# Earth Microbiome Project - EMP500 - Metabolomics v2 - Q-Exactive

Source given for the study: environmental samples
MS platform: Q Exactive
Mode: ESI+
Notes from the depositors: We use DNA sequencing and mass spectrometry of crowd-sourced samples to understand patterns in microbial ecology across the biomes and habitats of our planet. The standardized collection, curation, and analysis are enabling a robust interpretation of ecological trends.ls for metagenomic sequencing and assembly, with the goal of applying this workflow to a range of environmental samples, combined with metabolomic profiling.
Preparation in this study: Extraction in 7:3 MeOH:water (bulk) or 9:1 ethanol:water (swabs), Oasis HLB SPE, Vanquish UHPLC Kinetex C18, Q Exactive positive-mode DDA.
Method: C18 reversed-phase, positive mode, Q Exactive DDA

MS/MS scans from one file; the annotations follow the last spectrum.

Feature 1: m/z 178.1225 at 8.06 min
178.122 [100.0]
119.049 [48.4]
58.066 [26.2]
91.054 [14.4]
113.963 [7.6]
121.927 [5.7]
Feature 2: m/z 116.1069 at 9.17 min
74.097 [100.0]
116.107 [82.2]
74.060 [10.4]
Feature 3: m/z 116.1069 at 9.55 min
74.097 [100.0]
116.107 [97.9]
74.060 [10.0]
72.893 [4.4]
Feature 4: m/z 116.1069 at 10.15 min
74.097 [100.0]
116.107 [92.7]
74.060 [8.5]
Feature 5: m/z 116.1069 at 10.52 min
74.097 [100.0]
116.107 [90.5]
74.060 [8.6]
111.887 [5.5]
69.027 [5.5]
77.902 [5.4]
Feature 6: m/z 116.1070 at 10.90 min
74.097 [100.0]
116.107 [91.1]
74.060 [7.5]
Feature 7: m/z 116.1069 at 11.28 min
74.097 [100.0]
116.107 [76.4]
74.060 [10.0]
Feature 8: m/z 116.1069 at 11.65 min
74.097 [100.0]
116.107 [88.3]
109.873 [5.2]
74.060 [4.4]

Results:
1 (178.1225): The ion is C11H16NO+.
Possible structures for C11H16NO [M]+ (probability): (3-formylphenyl)methyl-trimethylazanium, C[N+](C)(C)Cc1cccc(C=O)c1 0.34; (2-formylphenyl)methyl-trimethylazanium, C[N+](C)(C)Cc1ccccc1C=O 0.27; trimethyl(phenacyl)azanium, C[N+](C)(C)CC(=O)c1ccccc1 0.16; (4-formylphenyl)methyl-trimethylazanium, C[N+](C)(C)Cc1ccc(C=O)cc1 0.04; something else 0.19
Peaks: 58.066: C3H8N+ loss of C8H8O; 91.054: C7H7+ loss of C4H9NO; 119.049: C8H7O+ loss of C3H9N; 178.122: precursor
2 (116.1069): The ion is C6H14NO+. Likely class: Carboxylic acids and derivatives.
Peaks: 74.060: C3H8NO+ loss of C3H6; 74.097: C4H12N+ loss of C2H2O; 116.107: precursor
3 (116.1069): The ion is C6H14NO+. Likely class: Carboxylic acids and derivatives.
Peaks: 74.060: C3H8NO+ loss of C3H6; 74.097: C4H12N+ loss of C2H2O; 116.107: precursor
4 (116.1069): The ion is C6H14NO+. Likely class: Carboxylic acids and derivatives.
Peaks: 74.060: C3H8NO+ loss of C3H6; 74.097: C4H12N+ loss of C2H2O; 116.107: precursor
5 (116.1069): The ion is C6H14NO+. Likely class: Carboxylic acids and derivatives.
Peaks: 74.060: C3H8NO+ loss of C3H6; 74.097: C4H12N+ loss of C2H2O; 116.107: precursor
6 (116.1070): The ion is C6H14NO+. Likely class: Carboxylic acids and derivatives.
Peaks: 74.060: C3H8NO+ loss of C3H6; 74.097: C4H12N+ loss of C2H2O; 116.107: precursor
7 (116.1069): The ion is C6H14NO+. Likely class: Carboxylic acids and derivatives.
Peaks: 74.060: C3H8NO+ loss of C3H6; 74.097: C4H12N+ loss of C2H2O; 116.107: precursor
8 (116.1069): The ion is C6H14NO+. Likely class: Carboxylic acids and derivatives.
Peaks: 74.060: C3H8NO+ loss of C3H6; 74.097: C4H12N+ loss of C2H2O; 116.107: precursor
